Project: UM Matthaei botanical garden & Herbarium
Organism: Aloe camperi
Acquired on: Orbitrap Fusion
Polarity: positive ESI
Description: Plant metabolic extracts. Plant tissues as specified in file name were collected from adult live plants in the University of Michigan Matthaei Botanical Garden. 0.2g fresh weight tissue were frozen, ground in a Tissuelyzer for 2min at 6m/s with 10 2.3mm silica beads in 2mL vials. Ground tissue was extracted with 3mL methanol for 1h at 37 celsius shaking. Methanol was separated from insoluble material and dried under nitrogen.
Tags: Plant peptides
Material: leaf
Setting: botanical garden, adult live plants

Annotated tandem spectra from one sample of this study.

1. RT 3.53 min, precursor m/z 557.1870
395.1335|100.0 "C19H23O9+ (loss of C6H10O5)"
233.0808|83.6 "C13H13O4+"
557.1864|30.7 "precursor"
377.1248|15.5 "C19H21O8+ (loss of C6H12O6)"
275.0907|12.9 "C15H15O5+"
299.0910|6.8 "C17H15O5+"
359.1117|5.8 "C19H19O7+ (loss of C6H14O7)"
329.1009|4.4 "C18H17O6+"
435.9755|2.8
193.2129|2.4
Interpretation: Ion C25H33O14+, likely [M+H]+ of C25H32O14; structure open. Class: Organooxygen compounds. Estimated probability 0.94.
Ranked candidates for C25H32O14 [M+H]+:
CC(=O)c1c(C)cc2cc(O)cc(OC3OC(COC4OC(CO)C(O)C(O)C4O)C(O)C(O)C3O)c2c1O (in silico), p=9%
CC(=O)c1c(C)cc2cc(OC3OC(CO)C(O)C(O)C3O)cc(OC3OC(CO)C(O)C(O)C3O)c2c1O, p=8%
something else, p=83%

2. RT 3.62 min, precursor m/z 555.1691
555.1683|100.0 "precursor"
393.1150|61.3 "C17H22NaO9+ (loss of C6H10O5)"
231.0635|15.7 "C11H12NaO4+"
343.6718|3.9
444.2416|3.8
52.0271|3.0
Interpretation: The ion is C23H32NaO14+. Estimated probability 0.98.

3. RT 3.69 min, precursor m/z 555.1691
555.1672|100.0 "precursor"
393.1153|53.6 "C17H22NaO9+ (loss of C6H10O5)"
231.0628|13.5 "C11H12NaO4+"
551.1767|4.1
309.0938|3.9 "C13H18NaO7+"
351.2643|3.6
293.8607|3.5
134.0887|3.3
283.1165|3.3
78.0436|3.3
113.1539|2.9
51.0298|2.8
57.9247|2.5
Interpretation: The ion is C23H32NaO14+. Estimated probability 0.94.

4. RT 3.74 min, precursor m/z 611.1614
345.0603|100.0 "C17H13O8+"
369.0605|69.6 "C19H13O8+"
447.0923|67.1 "C21H19O11+ (loss of C6H12O5)"
315.0495|65.7 "C16H11O7+"
465.1029|60.6 "C21H21O12+ (loss of C6H10O4)"
399.0711|54.5 "C20H15O9+"
429.0811|50.6 "C21H17O10+ (loss of C6H14O6)"
411.0703|40.8
85.0290|36.6 "C4H5O2+"
71.0499|25.2 "C4H7O+"
129.0548|14.6 "C6H9O3+"
393.0622|10.3
449.1115|8.1
431.0980|7.1
381.0611|6.6
315.0840|5.2
383.0780|4.7 "C20H15O8+"
303.0506|4.6 "C15H11O7+"
447.1509|4.4
57.0344|4.3
355.0806|4.2 "C19H15O7+"
299.0593|4.1
369.1066|4.0
611.1639|3.9 "precursor"
429.1389|3.8
329.0654|3.6 "C17H13O7+"
327.0499|3.3 "C17H11O7+"
71.0535|3.3
Interpretation: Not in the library, but it fragments like isovitexin 2''-O-rhamnoside (CC1OC(OC2C(c3c(O)cc4oc(-c5ccc(O)cc5)cc(=O)c4c3O)OC(CO)C(O)C2O)C(O)C(O)C1O) offset by +31.9898 = +O2. Formula C27H30O16, [M+H]+. Likely change: two more oxygens. The link is tentative.

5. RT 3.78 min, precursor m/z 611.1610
345.0605|100.0 "C17H13O8+"
465.1028|77.2 "C21H21O12+ (loss of C6H10O4)"
447.0919|69.2 "C21H19O11+ (loss of C6H12O5)"
369.0607|66.0 "C19H13O8+"
399.0708|60.8 "C20H15O9+"
315.0496|53.0 "C16H11O7+"
429.0823|49.6 "C21H17O10+ (loss of C6H14O6)"
411.0711|37.7
71.0499|27.7 "C4H7O+"
85.0289|27.0 "C4H5O2+"
129.0546|10.1 "C6H9O3+"
393.0603|8.2
381.0612|7.7
449.1093|7.0
383.0770|5.2 "C20H15O8+"
327.0490|4.5 "C17H11O7+"
431.0972|4.4
57.0340|3.3
138.9834|3.1
96.9974|2.8
Interpretation: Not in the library, but it fragments like isovitexin 2''-O-rhamnoside (CC1OC(OC2C(c3c(O)cc4oc(-c5ccc(O)cc5)cc(=O)c4c3O)OC(CO)C(O)C2O)C(O)C(O)C1O) offset by +31.9898 = +O2. Formula C27H30O16, [M+H]+. Most simply two more oxygens, position undetermined. The scaffold is a hypothesis.

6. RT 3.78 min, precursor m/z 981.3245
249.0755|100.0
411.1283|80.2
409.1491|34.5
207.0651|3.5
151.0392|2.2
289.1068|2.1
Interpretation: Unknown.

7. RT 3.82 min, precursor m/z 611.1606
345.0604|100.0 "C17H13O8+"
369.0602|79.1 "C19H13O8+"
465.1024|69.7 "C21H21O12+ (loss of C6H10O4)"
315.0497|67.0 "C16H11O7+"
447.0919|66.7 "C21H19O11+ (loss of C6H12O5)"
429.0815|54.0 "C21H17O10+ (loss of C6H14O6)"
399.0707|50.6 "C20H15O9+"
411.0710|40.6
85.0289|35.0 "C4H5O2+"
71.0498|22.8 "C4H7O+"
129.0546|9.9 "C6H9O3+"
381.0594|8.5
393.0604|8.1
449.1060|7.6
355.0793|6.4
303.0504|6.0 "C15H11O7+"
329.0645|4.8 "C17H13O7+"
383.0766|4.4 "C20H15O8+"
413.0860|3.2
431.0941|3.2
611.1619|3.0 "precursor"
425.8949|2.8
193.1808|2.8
57.0342|2.2
Interpretation: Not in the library, but it fragments like isovitexin 2''-O-rhamnoside (CC1OC(OC2C(c3c(O)cc4oc(-c5ccc(O)cc5)cc(=O)c4c3O)OC(CO)C(O)C2O)C(O)C(O)C1O) offset by +31.9898 = +O2. That gives C27H30O16 ([M+H]+). Reads as two more oxygens. The link is tentative.

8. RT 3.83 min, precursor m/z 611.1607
345.0602|100.0 "C17H13O8+"
369.0599|70.9 "C19H13O8+"
465.1030|66.1 "C21H21O12+ (loss of C6H10O4)"
447.0921|64.8 "C21H19O11+ (loss of C6H12O5)"
315.0495|58.8 "C16H11O7+"
399.0703|54.2 "C20H15O9+"
429.0810|47.9 "C21H17O10+ (loss of C6H14O6)"
411.0710|36.1
85.0289|26.7 "C4H5O2+"
71.0498|20.1 "C4H7O+"
129.0550|9.9 "C6H9O3+"
449.1068|8.5
431.0975|8.2
393.0603|7.4
381.0609|6.8
383.0770|5.8 "C20H15O8+"
303.0498|5.0 "C15H11O7+"
327.0511|4.8 "C17H11O7+"
355.0797|4.3
611.1611|4.3 "precursor"
329.0643|3.9 "C17H13O7+"
413.0870|3.2
280.8506|2.6
57.0342|2.5
353.0635|2.5
341.0716|2.4
325.1064|2.4
162.8612|2.1
Interpretation: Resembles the [M+H]+ spectrum of isovitexin 2''-O-rhamnoside (CC1OC(OC2C(c3c(O)cc4oc(-c5ccc(O)cc5)cc(=O)c4c3O)OC(CO)C(O)C2O)C(O)C(O)C1O, m/z 579.1708); the precursor differs by +O2. That gives C27H30O16 ([M+H]+). Reads as two more oxygens. The formula is firmer than the structure.

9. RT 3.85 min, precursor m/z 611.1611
345.0604|100.0 "C17H13O8+"
447.0922|77.0 "C21H19O11+ (loss of C6H12O5)"
369.0606|74.1 "C19H13O8+"
465.1033|69.1 "C21H21O12+ (loss of C6H10O4)"
315.0504|56.3 "C16H11O7+"
399.0706|53.8 "C20H15O9+"
429.0821|44.0 "C21H17O10+ (loss of C6H14O6)"
449.1089|43.9 "C21H21O11+ (loss of C6H10O5)"
411.0721|27.9
85.0292|27.9 "C4H5O2+"
71.0497|26.3 "C4H7O+"
329.0662|18.4 "C17H13O7+"
431.0972|17.1 "C21H19O10+ (loss of C6H12O6)"
611.1664|14.0 "precursor"
413.0865|8.9 "C21H17O9+ (loss of C6H14O7)"
381.0616|8.7
129.0550|7.1 "C6H9O3+"
600.5180|6.1
353.0628|5.3
107.9874|4.6
Interpretation: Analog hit: Neoeriocitrin | CC1OC(OC2C(Oc3cc(O)c4c(c3)OC(c3ccc(O)c(O)c3)CC4=O)OC(CO)C(O)C2O)C(O)C(O)C1O | [M+H-H2O]+ | delta +31.9898 | +O2. Ion formula C27H31O16+. The scaffold is a hypothesis.

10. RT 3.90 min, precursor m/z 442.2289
101.0964|100.0 "C6H13O+"
83.0861|48.7 "C6H11+"
85.0289|48.1 "C4H5O2+"
145.0495|43.8 "C6H9O4+"
127.0391|17.6 "C6H7O3+"
55.0550|11.5 "C4H7+"
97.0290|10.2 "C5H5O2+"
163.0604|9.5 "C6H11O5+"
209.1174|4.8 "C12H17O3+"
109.0287|4.0
69.0343|3.6
91.0397|3.5
263.1477|2.9
125.0965|2.8
414.0825|2.8
137.0971|2.6
151.0754|2.4
111.0811|2.4
Interpretation: Ion C18H36NO11+, likely [M+NH4]+ of C18H32O11; structure open. Class: Fatty Acyls. Estimated probability 0.99.

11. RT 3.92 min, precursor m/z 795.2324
409.1104|100.0 "C17H22NaO10+"
185.0420|20.3 "C6H10NaO5+"
247.0570|11.7 "C11H12NaO5+"
Interpretation: The ion is C34H44NaO20+. Estimated probability 0.97.

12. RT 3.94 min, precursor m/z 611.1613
329.0655|100.0 "C17H13O7+"
353.0653|58.7 "C19H13O7+"
299.0549|51.4 "C16H11O6+"
449.1079|41.8 "C21H21O11+ (loss of C6H10O5)"
431.0974|38.3 "C21H19O10+ (loss of C6H12O6)"
383.0756|36.1 "C20H15O8+"
413.0860|33.7 "C21H17O9+ (loss of C6H14O7)"
395.0756|30.5
287.0548|21.4 "C15H11O6+"
377.0682|7.7
365.0662|5.8
85.0290|5.3 "C4H5O2+"
367.0828|4.3 "C20H15O7+"
339.0875|3.5
311.0549|3.5
299.0891|3.0
216.1018|2.4
431.1946|2.4
127.0390|2.4
325.0725|2.4
97.0287|2.0
Interpretation: The ion is C27H31O16+. Class: Flavonoids. Estimated probability 1.00.

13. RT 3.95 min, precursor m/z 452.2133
181.0859|100.0 "C10H13O3+"
223.0964|83.0 "C12H15O4+"
255.1225|50.9 "C13H19O5+ (loss of C6H15NO6)"
192.0780|27.8 "C11H12O3+•"
237.1121|11.9 "C13H17O4+"
206.0936|8.1
87.0445|4.9 "C4H7O2+"
191.0704|3.4
195.1015|2.7
Interpretation: Ion C19H34NO11+, likely [M+NH4]+ of C19H30O11; structure open. Estimated probability 1.00.

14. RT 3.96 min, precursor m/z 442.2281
145.0496|100.0 "C6H9O4+"
85.0290|94.6 "C4H5O2+"
101.0965|66.5 "C6H13O+"
127.0390|41.7 "C6H7O3+"
83.0861|35.4 "C6H11+"
163.0602|32.6 "C6H11O5+"
97.0288|19.2 "C5H5O2+"
91.0397|7.2 "C3H7O3+"
55.0552|7.2 "C4H7+"
109.0292|5.2 "C6H5O2+"
69.0344|4.2 "C4H5O+"
61.0293|3.9
209.1177|3.3
203.0524|2.6
99.0449|2.5
282.0582|2.3
204.0582|2.1
Interpretation: Ion C18H36NO11+, likely [M+NH4]+ of C18H32O11; structure open. Class: Fatty Acyls. Estimated probability 0.99.

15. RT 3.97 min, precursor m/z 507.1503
177.0546|100.0 "C10H9O3+"
345.0966|44.3 "C18H17O7+ (loss of C6H10O5)"
153.0182|10.6 "C7H5O4+"
303.0858|8.3 "C16H15O6+"
285.0758|3.8
175.0757|3.6
219.0651|3.6
Interpretation: The ion is C24H27O12+. Class: Flavonoids. Estimated probability 1.00.

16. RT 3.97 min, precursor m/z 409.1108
247.0576|100.0 "C11H12NaO5+ (loss of C6H10O5)"
409.1101|42.7 "precursor"
185.0417|12.6 "C6H10NaO5+"
Interpretation: Ion C17H22NaO10+, likely [M+Na]+ of C17H22O10; structure open. Estimated probability 0.97.

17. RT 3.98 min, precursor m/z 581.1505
329.0654|100.0 "C17H13O7+"
353.0653|69.6 "C19H13O7+"
299.0548|64.2 "C16H11O6+"
383.0759|46.7 "C20H15O8+ (loss of C6H14O7)"
431.0972|44.1 "C21H19O10+ (loss of C5H10O5)"
449.1075|44.0 "C21H21O11+ (loss of C5H8O4)"
413.0866|43.4 "C21H17O9+ (loss of C5H12O6)"
395.0757|36.9
73.0290|10.5 "C3H5O2+"
377.0655|9.7
365.0651|7.6
339.0854|5.1 "C19H15O6+"
287.0552|4.8 "C15H11O6+"
367.0801|3.6
57.0343|3.1
325.0695|3.0
311.0547|2.7
Interpretation: The ion is C26H29O15+. Class: Flavonoids. Estimated probability 1.00.

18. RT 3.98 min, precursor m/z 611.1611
329.0653|100.0 "C17H13O7+"
299.0549|37.6 "C16H11O6+"
353.0654|31.8 "C19H13O7+"
383.0757|25.1 "C20H15O8+"
431.0974|23.5 "C21H19O10+ (loss of C6H12O6)"
413.0861|18.2 "C21H17O9+ (loss of C6H14O7)"
395.0756|16.8
85.0289|7.2 "C4H5O2+"
365.0654|6.7
449.1062|6.2 "C21H21O11+ (loss of C6H10O5)"
377.0661|3.7
103.0392|3.3
339.0873|2.8
611.1625|2.7 "precursor"
367.0810|2.4
127.0393|2.3
Interpretation: The ion is C27H31O16+. Class: Flavonoids. Estimated probability 1.00.

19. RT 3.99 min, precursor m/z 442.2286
83.0861|100.0 "C6H11+"
145.0495|53.2 "C6H9O4+"
85.0289|51.7 "C4H5O2+"
127.0391|25.3 "C6H7O3+"
163.0599|23.1 "C6H11O5+"
97.0287|11.8 "C5H5O2+"
55.0550|8.2 "C4H7+"
101.0966|4.7 "C6H13O+"
109.0287|4.5 "C6H5O2+"
91.0396|4.4 "C3H7O3+"
69.0343|3.5
61.0291|2.1
Interpretation: Ion C18H36NO11+, likely [M+NH4]+ of C18H32O11; structure open. Class: Fatty Acyls. Estimated probability 0.98.

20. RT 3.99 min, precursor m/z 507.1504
177.0546|100.0 "C10H9O3+"
345.0965|51.1 "C18H17O7+ (loss of C6H10O5)"
153.0182|13.8 "C7H5O4+"
345.1319|12.4 "C19H21O6+ (loss of C5H6O6)"
303.0844|10.3
285.0751|5.0 "C16H13O5+"
219.0652|4.2 "C12H11O4+"
175.0751|3.9
127.0389|2.9
327.0862|2.9
Interpretation: Ion C24H27O12+, likely [M+H]+ of C24H26O12; structure open. Class: Flavonoids. Estimated probability 0.99.
